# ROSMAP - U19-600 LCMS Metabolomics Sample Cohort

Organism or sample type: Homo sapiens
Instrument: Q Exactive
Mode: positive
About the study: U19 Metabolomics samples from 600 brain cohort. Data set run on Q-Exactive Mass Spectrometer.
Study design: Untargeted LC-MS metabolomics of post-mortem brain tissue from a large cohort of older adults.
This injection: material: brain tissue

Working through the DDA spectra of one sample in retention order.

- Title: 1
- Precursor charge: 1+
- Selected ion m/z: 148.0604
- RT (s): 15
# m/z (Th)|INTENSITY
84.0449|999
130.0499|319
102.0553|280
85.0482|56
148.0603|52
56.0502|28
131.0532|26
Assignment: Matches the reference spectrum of glutamic acid. Formula C5H9NO4, ion [M+H]+, structure NC(CCC(=O)O)C(=O)O. No standard was run, so an isomer is possible.
Fragment ions: 148.0603: C5H10NO4+ (precursor); 130.0499: C5H8NO3+ (loss of H2O); 102.0553: C4H8NO2+ (loss of CH2O2); 84.0449: C4H6NO+ (loss of CH2O2 + H2O); 56.0502: C3H6N+ (loss of C2H4O4)

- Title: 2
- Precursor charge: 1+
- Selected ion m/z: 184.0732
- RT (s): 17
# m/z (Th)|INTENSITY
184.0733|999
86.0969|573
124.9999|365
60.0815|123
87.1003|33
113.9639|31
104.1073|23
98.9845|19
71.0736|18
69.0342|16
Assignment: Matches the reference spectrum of Phosphocholine. Formula C5H15NO4P, ion [M]+, structure C[N+](C)(C)CCOP(=O)(O)O. Isomers are not excluded.
Fragment ions: 184.0733: C5H15NO4P+ (precursor); 124.9999: C2H6O4P+ (loss of C3H9N); 104.1073: C5H14NO+ choline; 98.9845: H4O4P+ (loss of C5H11N); 86.0969: C5H12N+ (loss of H3PO4); 60.0815: C3H10N+ protonated trimethylamine

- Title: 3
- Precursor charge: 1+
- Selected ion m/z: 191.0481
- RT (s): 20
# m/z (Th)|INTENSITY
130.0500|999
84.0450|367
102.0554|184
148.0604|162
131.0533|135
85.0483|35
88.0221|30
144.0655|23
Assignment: Composition C6H11N2O3S+; not identified further. Class: Carboxylic acids and derivatives.
Fragment ions: 130.0500: C5H8NO3+ (loss of CH3NS); 102.0554: C4H8NO2+ (loss of C2H3NOS); 84.0450: C4H6NO+
Possible structures for C6H10N2O3S [M+H]+ (probability): 2-[[(4R)-1,3-thiazolidine-4-carbonyl]amino]acetic acid, O=C(O)CNC(=O)C1CSCN1 (in silico) 0.11; not listed 0.89

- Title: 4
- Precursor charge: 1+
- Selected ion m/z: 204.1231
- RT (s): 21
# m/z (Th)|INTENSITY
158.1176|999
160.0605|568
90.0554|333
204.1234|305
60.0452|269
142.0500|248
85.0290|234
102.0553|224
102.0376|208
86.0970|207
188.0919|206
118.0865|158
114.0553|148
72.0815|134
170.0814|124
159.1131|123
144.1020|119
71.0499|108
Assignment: Composition C9H18NO4+; not identified further. Class: Carboxylic acids and derivatives.
Fragment ions: 204.1234: C9H18NO4+ (precursor); 188.0919: C8H14NO4+ (loss of CH4); 170.0814: C8H12NO3+ (loss of CH6O); 160.0605: C6H10NO4+ (loss of C3H8); 158.1176: C8H16NO2+ (loss of CH2O2); 144.1020: C7H14NO2+ (loss of C2H4O2); 142.0500: C6H8NO3+ (loss of C3H10O); 118.0865: C5H12NO2+ (loss of C4H6O2); 114.0553: C5H8NO2+ (loss of C4H10O2); 102.0553: C4H8NO2+; 90.0554: C3H8NO2+; 86.0970: C5H12N+; 85.0290: C4H5O2+; 72.0815: C4H10N+; 71.0499: C4H7O+; 60.0452: C2H6NO+

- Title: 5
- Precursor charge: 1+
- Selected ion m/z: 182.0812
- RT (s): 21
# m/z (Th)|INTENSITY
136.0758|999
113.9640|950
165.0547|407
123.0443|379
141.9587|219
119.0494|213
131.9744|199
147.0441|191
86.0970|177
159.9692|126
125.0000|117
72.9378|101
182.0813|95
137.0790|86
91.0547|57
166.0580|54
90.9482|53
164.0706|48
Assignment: Best structure, with high confidence: Tyrosine, NC(Cc1ccc(O)cc1)C(=O)O (C9H11NO3, [M+H]+).
Fragment ions: 182.0813: C9H12NO3+ (precursor); 165.0547: C9H9O3+ (loss of NH3); 164.0706: C9H10NO2+ (loss of H2O); 147.0441: C9H7O2+ (loss of H2O + NH3); 136.0758: C8H10NO+ tyrosine immonium; 123.0443: C7H7O2+ (loss of C2H5NO); 119.0494: C8H7O+ (loss of CH5NO2); 91.0547: C7H7+ benzyl/tropylium
Possible structures for C9H11NO3 [M+H]+ (probability): Tyrosine, NC(Cc1ccc(O)cc1)C(=O)O 0.94; not listed 0.06

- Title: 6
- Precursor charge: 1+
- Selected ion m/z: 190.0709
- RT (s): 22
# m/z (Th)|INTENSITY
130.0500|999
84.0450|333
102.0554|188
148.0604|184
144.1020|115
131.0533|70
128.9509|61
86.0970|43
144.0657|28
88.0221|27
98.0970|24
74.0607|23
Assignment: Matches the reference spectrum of N-acetyl-dl-glutamic acid. Formula C7H11NO5, ion [M+H]+, structure CC(=O)NC(CCC(=O)O)C(=O)O. No standard was run, so an isomer is possible.
Fragment ions: 148.0604: C5H10NO4+ (loss of C2H2O); 144.0657: C6H10NO3+ (loss of CH2O2); 130.0500: C5H8NO3+ (*CC(NC(C)=O)C(=O)O); 102.0554: C4H8NO2+ (loss of C3H4O3); 84.0450: C4H6NO+

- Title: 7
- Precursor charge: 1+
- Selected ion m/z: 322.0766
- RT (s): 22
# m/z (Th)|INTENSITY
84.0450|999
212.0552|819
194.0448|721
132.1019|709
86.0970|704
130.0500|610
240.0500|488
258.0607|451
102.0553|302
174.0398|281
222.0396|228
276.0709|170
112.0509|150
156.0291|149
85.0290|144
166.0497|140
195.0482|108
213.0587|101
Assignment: Ion C11H16NO10+, likely [M+H]+ of C11H15NO10; structure open.
Fragment ions: 258.0607: C10H12NO7+ (loss of CH2O2 + H2O); 240.0500: C10H10NO6+ (loss of CH6O4); 222.0396: C10H8NO5+; 212.0552: C9H10NO5+; 194.0448: C9H8NO4+; 174.0398: C6H8NO5+; 166.0497: C8H8NO3+; 156.0291: C6H6NO4+; 130.0500: C5H8NO3+; 102.0553: C4H8NO2+; 86.0970: C5H12N+; 85.0290: C4H5O2+; 84.0450: C4H6NO+
Possible structures for C11H15NO10 [M+H]+ (probability): O=C(O)CCC(NC(=O)CC(O)(CC(=O)O)C(=O)O)C(=O)O 0.41; O=C(O)CCC(NC(=O)C(O)(CC(=O)O)CC(=O)O)C(=O)O 0.08; not listed 0.51

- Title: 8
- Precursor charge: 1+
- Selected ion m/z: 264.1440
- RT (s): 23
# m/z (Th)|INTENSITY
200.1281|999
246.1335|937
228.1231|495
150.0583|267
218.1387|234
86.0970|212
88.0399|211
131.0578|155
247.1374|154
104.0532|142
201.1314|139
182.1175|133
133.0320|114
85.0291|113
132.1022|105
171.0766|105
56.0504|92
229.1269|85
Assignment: Ion C11H22NO6+, likely [M+H]+ of C11H21NO6; structure open.
Fragment ions: 246.1335: C11H20NO5+ (loss of H2O); 228.1231: C11H18NO4+ (loss of 2 H2O); 218.1387: C10H20NO4+ (loss of CH2O2); 200.1281: C10H18NO3+ (loss of CH2O2 + H2O); 182.1175: C10H16NO2+ (loss of CH6O4); 132.1022: C6H14NO2+; 88.0399: C3H6NO2+; 86.0970: C5H12N+; 85.0291: C4H5O2+; 56.0504: C3H6N+
Possible structures for C11H21NO6 [M+H]+ (probability): CC(C)CC(NCC(=O)C(O)C(O)CO)C(=O)O 0.14; not listed 0.86

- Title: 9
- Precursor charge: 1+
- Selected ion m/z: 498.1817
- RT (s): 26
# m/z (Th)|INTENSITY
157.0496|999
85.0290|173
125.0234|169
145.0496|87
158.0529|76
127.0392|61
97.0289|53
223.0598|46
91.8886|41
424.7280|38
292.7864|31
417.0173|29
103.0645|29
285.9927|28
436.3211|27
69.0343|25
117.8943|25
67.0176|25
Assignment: Ion C19H32NO14+, likely [M+NH4]+ of C19H28O14; structure open.
Fragment ions: 223.0598: C11H11O5+; 157.0496: C7H9O4+; 145.0496: C6H9O4+; 127.0392: C6H7O3+; 125.0234: C6H5O3+; 97.0289: C5H5O2+; 85.0290: C4H5O2+
Possible structures for C19H28O14 [M+NH4]+ (probability): COc1cc(OC2OC(COC3OC(CO)C(O)C(O)C3O)C(O)C(O)C2O)cc(O)c1O (in silico) 0.09; COc1c(O)cc(OC2OC(COC3OC(CO)C(O)C(O)C3O)C(O)C(O)C2O)cc1O (in silico) 0.04; not listed 0.87

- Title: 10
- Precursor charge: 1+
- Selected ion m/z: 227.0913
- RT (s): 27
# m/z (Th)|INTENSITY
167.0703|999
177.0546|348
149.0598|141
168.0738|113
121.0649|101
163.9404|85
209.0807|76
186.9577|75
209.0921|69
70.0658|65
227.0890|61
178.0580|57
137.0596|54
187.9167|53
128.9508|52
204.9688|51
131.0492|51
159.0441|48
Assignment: Ion C11H15O5+, likely [M+H]+ of C11H14O5; structure open.
Fragment ions: 209.0807: C11H13O4+ (loss of H2O); 177.0546: C10H9O3+ (loss of CH6O2); 167.0703: C9H11O3+ (loss of C2H4O2); 159.0441: C10H7O2+ (loss of CH8O3); 149.0598: C9H9O2+ (loss of C2H6O3); 137.0596: C8H9O2+ (loss of C3H6O3); 131.0492: C9H7O+ (loss of C2H8O4); 121.0649: C8H9O+

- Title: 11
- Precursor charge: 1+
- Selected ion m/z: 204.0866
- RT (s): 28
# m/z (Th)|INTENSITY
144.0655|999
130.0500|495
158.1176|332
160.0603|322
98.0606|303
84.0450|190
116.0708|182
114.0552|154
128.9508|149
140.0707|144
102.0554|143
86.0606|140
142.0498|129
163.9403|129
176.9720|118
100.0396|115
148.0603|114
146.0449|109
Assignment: Ion C8H14NO5+, likely [M+H]+ of C8H13NO5; structure open.
Fragment ions: 160.0603: C6H10NO4+ (loss of C2H4O); 148.0603: C5H10NO4+ (loss of C3H4O); 146.0449: C5H8NO4+ (loss of C3H6O); 144.0655: C6H10NO3+ (loss of C2H4O2); 142.0498: C6H8NO3+ (loss of C2H6O2); 140.0707: C7H10NO2+ (loss of CH2O2 + H2O); 130.0500: C5H8NO3+ (loss of C3H6O2); 116.0708: C5H10NO2+ (loss of C3H4O3); 114.0552: C5H8NO2+ (loss of C3H6O3); 102.0554: C4H8NO2+; 100.0396: C4H6NO2+; 98.0606: C5H8NO+; 86.0606: C4H8NO+; 84.0450: C4H6NO+
Possible structures for C8H13NO5 [M+H]+ (probability): 2-(3-hydroxyprop-2-enylamino)pentanedioic acid, O=C(O)CCC(NCC=CO)C(=O)O 0.08; N2-Acetyl-aminoadipate, CC(=O)NC(CCCC(=O)O)C(=O)O 0.04; 2-(2-oxopropylamino)pentanedioic acid, CC(=O)CNC(CCC(=O)O)C(=O)O 0.04; not listed 0.84

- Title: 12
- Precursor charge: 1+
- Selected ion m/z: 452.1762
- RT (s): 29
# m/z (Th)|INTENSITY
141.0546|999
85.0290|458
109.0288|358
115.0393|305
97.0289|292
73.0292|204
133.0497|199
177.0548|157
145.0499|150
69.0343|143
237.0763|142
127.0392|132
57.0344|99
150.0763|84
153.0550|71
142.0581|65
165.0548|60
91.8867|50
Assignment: Ion C18H30NO12+, likely [M+NH4]+ of C18H26O12; structure open. Class: Organooxygen compounds.
Fragment ions: 237.0763: C12H13O5+; 177.0548: C10H9O3+; 165.0548: C9H9O3+; 153.0550: C8H9O3+; 150.0763: C5H12NO4+; 145.0499: C6H9O4+; 141.0546: C7H9O3+; 133.0497: C5H9O4+; 127.0392: C6H7O3+; 115.0393: C5H7O3+; 109.0288: C6H5O2+; 97.0289: C5H5O2+; 85.0290: C4H5O2+; 73.0292: C3H5O2+; 69.0343: C4H5O+; 57.0344: C3H5O+
Possible structures for C18H26O12 [M+NH4]+ (probability): COc1cc(OC2OC(COC3OCC(O)C(O)C3O)C(O)C(O)C2O)ccc1O 0.30; Capparoside a, COc1cc(O)ccc1OC1OC(COC2OCC(O)C(O)C2O)C(O)C(O)C1O 0.11; not listed 0.59

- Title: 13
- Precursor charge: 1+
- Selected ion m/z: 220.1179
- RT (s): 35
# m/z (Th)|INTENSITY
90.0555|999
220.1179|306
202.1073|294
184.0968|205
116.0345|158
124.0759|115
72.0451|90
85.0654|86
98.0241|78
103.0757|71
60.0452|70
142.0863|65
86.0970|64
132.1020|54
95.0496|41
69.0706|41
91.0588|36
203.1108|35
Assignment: Neutral formula C9H17NO5 ([M+H]+); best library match pantothenic acid, SMILES CC(C)(CO)C(O)C(=O)NCCC(=O)O.
Fragment ions: 220.1179: C9H18NO5+ (precursor); 202.1073: C9H16NO4+ (loss of H2O); 184.0968: C9H14NO3+ (loss of 2 H2O); 142.0863: C7H12NO2+ (loss of C2H6O3); 124.0759: C7H10NO+ (loss of C2H8O4); 116.0345: C4H6NO3+ (*C(=O)NCCC(=O)O); 103.0757: C5H11O2+ (*C(O)C(C)(C)CO); 98.0241: C4H4NO2+; 95.0496: C6H7O+; 90.0555: C3H8NO2+; 86.0970: C5H12N+; 85.0654: C5H9O+; 72.0451: C3H6NO+; 69.0706: C5H9+

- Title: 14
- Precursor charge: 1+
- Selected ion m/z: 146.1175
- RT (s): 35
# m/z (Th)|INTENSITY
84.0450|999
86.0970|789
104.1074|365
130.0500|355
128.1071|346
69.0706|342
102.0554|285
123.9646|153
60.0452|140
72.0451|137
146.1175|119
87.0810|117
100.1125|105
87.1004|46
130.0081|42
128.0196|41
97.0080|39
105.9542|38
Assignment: Composition C7H16NO2+; not identified further.
Fragment ions: 146.1175: C7H16NO2+ (precursor); 128.1071: C7H14NO+ (loss of H2O); 104.1074: C5H14NO+ (loss of C2H2O); 102.0554: C4H8NO2+ (loss of C3H8); 100.1125: C6H14N+ (loss of CH2O2); 87.0810: C5H11O+ (loss of C2H5NO); 86.0970: C5H12N+ (loss of C2H4O2); 84.0450: C4H6NO+ (loss of C3H10O); 72.0451: C3H6NO+ (loss of C4H10O); 69.0706: C5H9+ (loss of C2H7NO2); 60.0452: C2H6NO+ (loss of C5H10O)

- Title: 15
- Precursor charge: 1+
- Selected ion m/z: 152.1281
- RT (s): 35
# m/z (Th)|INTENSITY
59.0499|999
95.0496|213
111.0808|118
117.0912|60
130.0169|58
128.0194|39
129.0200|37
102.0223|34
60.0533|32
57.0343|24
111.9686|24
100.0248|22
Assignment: Ion C6H18NO3+, likely [M+NH4]+ of C6H14O3; structure open.
Fragment ions: 117.0912: C6H13O2+ (loss of H2O + NH3); 59.0499: C3H7O+ (loss of C3H11NO2)
Possible structures for C6H14O3 [M+NH4]+ (probability): poly(propylene glycol) macromolecule, CC(O)COC(C)CO 0.11; 1,1'-oxydi-2-propanol, CC(O)COCC(C)O 0.07; not listed 0.82

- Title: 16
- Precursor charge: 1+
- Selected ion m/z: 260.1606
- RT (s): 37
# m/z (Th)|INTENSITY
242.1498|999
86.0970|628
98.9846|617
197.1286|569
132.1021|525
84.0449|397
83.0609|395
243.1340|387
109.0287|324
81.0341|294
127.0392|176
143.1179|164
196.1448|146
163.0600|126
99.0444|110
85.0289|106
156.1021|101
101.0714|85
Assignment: Ion C11H22N3O4+, likely [M+H]+ of C11H21N3O4; structure open.
Fragment ions: 243.1340: C11H19N2O4+ (loss of NH3); 242.1498: C11H20N3O3+ (loss of H2O); 197.1286: C10H17N2O2+ (loss of CH5NO2); 196.1448: C10H18N3O+ (loss of CH2O2 + H2O); 156.1021: C8H14NO2+; 143.1179: C7H15N2O+; 132.1021: C6H14NO2+; 127.0392: C6H7O3+; 109.0287: C6H5O2+; 101.0714: C4H9N2O+; 99.0444: C5H7O2+; 86.0970: C5H12N+; 85.0289: C4H5O2+; 84.0449: C4H6NO+; 83.0609: C4H7N2+; 81.0341: C5H5O+
Possible structures for C11H21N3O4 [M+H]+ (probability): Gln-Ile, CCC(C)C(NC(=O)C(N)CCC(N)=O)C(=O)O 0.10; Gln-Leu, CC(C)CC(NC(=O)C(N)CCC(N)=O)C(=O)O 0.06; not listed 0.84

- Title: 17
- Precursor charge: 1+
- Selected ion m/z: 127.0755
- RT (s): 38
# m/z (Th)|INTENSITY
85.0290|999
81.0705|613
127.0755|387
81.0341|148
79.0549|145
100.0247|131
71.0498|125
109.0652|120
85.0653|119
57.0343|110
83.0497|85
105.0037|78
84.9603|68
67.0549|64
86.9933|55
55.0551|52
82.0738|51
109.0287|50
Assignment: Composition C7H11O2+; not identified further.
Fragment ions: 127.0755: C7H11O2+ (precursor); 109.0652: C7H9O+ (loss of H2O); 85.0653: C5H9O+ (loss of C2H2O); 85.0290: C4H5O2+ (loss of C3H6); 83.0497: C5H7O+ (loss of C2H4O); 81.0705: C6H9+ (loss of CH2O2); 81.0341: C5H5O+ (loss of C2H6O); 79.0549: C6H7+ (loss of CH4O2); 71.0498: C4H7O+ (loss of C3H4O); 67.0549: C5H7+ (loss of C2H4O2); 57.0343: C3H5O+ (loss of C4H6O); 55.0551: C4H7+ (loss of C3H4O2)

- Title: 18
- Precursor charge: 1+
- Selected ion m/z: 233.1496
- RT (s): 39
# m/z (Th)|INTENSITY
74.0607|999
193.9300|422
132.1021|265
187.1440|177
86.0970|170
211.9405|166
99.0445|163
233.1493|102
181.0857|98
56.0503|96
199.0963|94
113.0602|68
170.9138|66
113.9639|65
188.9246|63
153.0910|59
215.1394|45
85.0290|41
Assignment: Ion C10H21N2O4+, likely [M+H]+ of C10H20N2O4; structure open.
Fragment ions: 233.1493: C10H21N2O4+ (precursor); 215.1394: C10H19N2O3+ (loss of H2O); 187.1440: C9H19N2O2+ (loss of CH2O2); 153.0910: C9H13O2+ (loss of CH8N2O2); 132.1021: C6H14NO2+; 113.0602: C6H9O2+; 99.0445: C5H7O2+; 86.0970: C5H12N+; 85.0290: C4H5O2+; 74.0607: C3H8NO+; 56.0503: C3H6N+
Possible structures for C10H20N2O4 [M+H]+ (probability): Threonylleucine, CC(C)CC(NC(=O)C(N)C(C)O)C(=O)O 0.18; Thr-Ile, CCC(C)C(NC(=O)C(N)C(C)O)C(=O)O 0.05; not listed 0.77

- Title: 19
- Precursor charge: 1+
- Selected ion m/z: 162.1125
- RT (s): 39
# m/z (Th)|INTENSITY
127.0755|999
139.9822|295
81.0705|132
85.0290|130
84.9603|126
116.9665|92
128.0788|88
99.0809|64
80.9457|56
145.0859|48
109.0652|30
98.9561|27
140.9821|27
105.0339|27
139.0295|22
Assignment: Ion C7H16NO3+, likely [M+NH4]+ of C7H12O3; structure open.
Fragment ions: 145.0859: C7H13O3+ (loss of NH3); 127.0755: C7H11O2+ (loss of H2O + NH3); 99.0809: C6H11O+ (loss of CH5NO2); 85.0290: C4H5O2+ (loss of C3H11NO); 81.0705: C6H9+ (loss of CH7NO3)

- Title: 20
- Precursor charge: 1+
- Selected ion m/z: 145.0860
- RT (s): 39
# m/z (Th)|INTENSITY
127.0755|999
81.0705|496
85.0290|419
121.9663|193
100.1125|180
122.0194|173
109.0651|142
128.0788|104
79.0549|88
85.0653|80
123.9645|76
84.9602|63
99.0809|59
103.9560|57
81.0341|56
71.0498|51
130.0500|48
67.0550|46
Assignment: Ion C7H13O3+, likely [M+H]+ of C7H12O3; structure open.
Fragment ions: 127.0755: C7H11O2+ (loss of H2O); 109.0651: C7H9O+ (loss of 2 H2O); 99.0809: C6H11O+ (loss of CH2O2); 85.0653: C5H9O+ (loss of C2H4O2); 85.0290: C4H5O2+ (loss of C3H8O); 81.0705: C6H9+ (loss of CH2O2 + H2O); 81.0341: C5H5O+ (loss of C2H8O2); 79.0549: C6H7+ (loss of CH6O3); 71.0498: C4H7O+ (loss of C3H6O2); 67.0550: C5H7+ (loss of C2H6O3)

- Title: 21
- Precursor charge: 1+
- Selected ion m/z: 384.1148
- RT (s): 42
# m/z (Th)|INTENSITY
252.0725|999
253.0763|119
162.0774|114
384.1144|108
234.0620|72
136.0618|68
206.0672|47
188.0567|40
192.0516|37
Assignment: [M+H]+, C14H17N5O8, O=C(O)CC(Nc1ncnc2c1ncn2C1OC(CO)C(O)C1O)C(=O)O, S-N6-succinyladenosine [level 2].
Fragment ions: 384.1144: C14H18N5O8+ (precursor); 136.0618: C5H6N5+ protonated adenine

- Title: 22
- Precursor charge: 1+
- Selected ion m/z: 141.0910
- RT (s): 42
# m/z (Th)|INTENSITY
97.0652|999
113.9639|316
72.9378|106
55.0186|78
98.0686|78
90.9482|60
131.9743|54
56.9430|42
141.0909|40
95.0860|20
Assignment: Composition C8H13O2+; not identified further.
Fragment ions: 141.0909: C8H13O2+ (precursor); 97.0652: C6H9O+ (loss of C2H4O); 55.0186: C3H3O+ (loss of C5H10O)
Possible structures for C8H12O2 [M+H]+ (probability): ethenyl hex-2-enoate, C=COC(=O)C=CCCC 0.23; 6-ethenoxyhex-1-en-3-one, C=COCCCC(=O)C=C 0.07; CCCC=CC(=O)CC=O (in silico) 0.05; 5-oxooct-6-enal, CC=CC(=O)CCCC=O 0.04; ethenyl 4-methylpent-2-enoate, C=COC(=O)C=CC(C)C 0.04; not listed 0.57

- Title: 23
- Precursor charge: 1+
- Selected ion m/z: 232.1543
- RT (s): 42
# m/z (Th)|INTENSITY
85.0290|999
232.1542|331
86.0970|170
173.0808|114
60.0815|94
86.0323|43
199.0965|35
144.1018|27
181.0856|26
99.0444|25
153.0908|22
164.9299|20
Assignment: [M+H]+ of CAR 4:0, C11H21NO4 (rule-based lipid annotation). The spectrum gives chain length, not branching or attachment site.
Fragment ions: 232.1542: C11H22NO4+ (precursor); 173.0808: C8H13O4+ (loss of C3H9N); 86.0970: C5H12N+; 85.0290: C4H5O2+; 60.0815: C3H10N+

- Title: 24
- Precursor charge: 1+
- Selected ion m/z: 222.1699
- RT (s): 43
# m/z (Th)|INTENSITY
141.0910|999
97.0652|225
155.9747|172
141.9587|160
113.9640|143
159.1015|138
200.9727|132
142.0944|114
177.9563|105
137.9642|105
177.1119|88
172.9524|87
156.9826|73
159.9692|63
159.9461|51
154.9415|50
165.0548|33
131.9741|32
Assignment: Ion C10H24NO4+, likely [M+NH4]+ of C10H20O4; structure open.
Fragment ions: 177.1119: C8H17O4+ (loss of C2H7N); 159.1015: C8H15O3+ (loss of C2H9NO); 141.0910: C8H13O2+ (loss of C2H11NO2); 97.0652: C6H9O+

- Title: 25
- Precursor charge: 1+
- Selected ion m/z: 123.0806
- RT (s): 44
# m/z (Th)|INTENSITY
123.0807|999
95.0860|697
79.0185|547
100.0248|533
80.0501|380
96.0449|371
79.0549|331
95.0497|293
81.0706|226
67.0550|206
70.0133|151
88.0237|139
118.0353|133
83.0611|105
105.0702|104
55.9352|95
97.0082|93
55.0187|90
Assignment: Ion C8H11O+, likely [M+H]+ of C8H10O; structure open.
Fragment ions: 123.0807: C8H11O+ (precursor); 105.0702: C8H9+ (loss of H2O); 95.0860: C7H11+ (loss of CO); 95.0497: C6H7O+ (loss of C2H4); 81.0706: C6H9+ (loss of C2H2O); 79.0549: C6H7+ (loss of C2H4O); 79.0185: C5H3O+ (loss of C3H8); 67.0550: C5H7+ (loss of C3H4O); 55.0187: C3H3O+ (loss of C5H8)

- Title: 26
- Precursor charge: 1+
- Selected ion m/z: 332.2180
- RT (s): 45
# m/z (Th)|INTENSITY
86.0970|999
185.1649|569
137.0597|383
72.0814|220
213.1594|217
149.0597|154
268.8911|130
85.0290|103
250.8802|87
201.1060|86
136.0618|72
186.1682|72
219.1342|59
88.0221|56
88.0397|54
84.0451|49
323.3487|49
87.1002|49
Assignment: Ion C15H30N3O5+, likely [M+H]+ of C15H29N3O5; structure open.
Fragment ions: 219.1342: C9H19N2O4+; 213.1594: C11H21N2O2+; 185.1649: C10H21N2O+; 149.0597: C9H9O2+; 137.0597: C8H9O2+; 88.0397: C3H6NO2+; 86.0970: C5H12N+; 85.0290: C4H5O2+; 84.0451: C4H6NO+; 72.0814: C4H10N+

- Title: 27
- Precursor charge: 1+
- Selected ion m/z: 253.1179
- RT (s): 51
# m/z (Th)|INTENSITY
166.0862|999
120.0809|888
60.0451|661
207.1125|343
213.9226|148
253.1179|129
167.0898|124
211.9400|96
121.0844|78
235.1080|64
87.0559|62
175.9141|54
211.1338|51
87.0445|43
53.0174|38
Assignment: Ser-phe, NC(CO)C(=O)NC(Cc1ccccc1)C(=O)O or a close isomer (C12H16N2O4, [M+H]+).
Fragment ions: 253.1179: C12H17N2O4+ (precursor); 235.1080: C12H15N2O3+ (loss of H2O); 207.1125: C11H15N2O2+ (loss of CH2O2); 166.0862: C9H12NO2+ (loss of C3H5NO2); 120.0809: C8H10N+; 87.0559: C3H7N2O+; 87.0445: C4H7O2+; 60.0451: C2H6NO+
Possible structures for C12H16N2O4 [M+H]+ (probability): Ser-phe, NC(CO)C(=O)NC(Cc1ccccc1)C(=O)O 0.92; not listed 0.08

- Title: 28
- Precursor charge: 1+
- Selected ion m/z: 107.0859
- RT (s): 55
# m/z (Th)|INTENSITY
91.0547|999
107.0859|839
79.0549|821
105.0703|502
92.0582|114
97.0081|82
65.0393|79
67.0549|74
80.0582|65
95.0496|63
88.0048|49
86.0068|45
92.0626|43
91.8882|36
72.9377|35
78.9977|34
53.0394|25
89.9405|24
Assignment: Composition C8H11+; not identified further.
Fragment ions: 107.0859: C8H11+ (precursor); 91.0547: C7H7+ (loss of CH4); 79.0549: C6H7+ (loss of C2H4); 67.0549: C5H7+ (loss of C3H4); 65.0393: C5H5+ (loss of C3H6)
Possible structures for C8H12O [M+H-H2O]+ (probability): 2,5-dimethylcyclohexa-2,4-dien-1-ol, CC1=CC=C(C)C(O)C1 0.07; 1,5-dimethylcyclohexa-2,4-dien-1-ol, CC1=CC=CC(C)(O)C1 0.06; 1,4-dimethylcyclohexa-2,4-dien-1-ol, CC1=CCC(C)(O)C=C1 0.05; not listed 0.82

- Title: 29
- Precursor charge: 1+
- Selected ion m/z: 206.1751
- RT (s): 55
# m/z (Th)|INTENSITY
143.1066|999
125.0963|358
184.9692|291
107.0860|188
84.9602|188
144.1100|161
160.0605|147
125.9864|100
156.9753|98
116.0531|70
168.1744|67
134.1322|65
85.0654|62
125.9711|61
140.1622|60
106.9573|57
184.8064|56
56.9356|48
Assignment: Ion C10H24NO3+, likely [M+NH4]+ of C10H20O3; structure open.
Fragment ions: 143.1066: C8H15O2+ (loss of C2H9NO); 125.0963: C8H13O+ (loss of C2H11NO2); 107.0860: C8H11+ (loss of C2H13NO3); 85.0654: C5H9O+
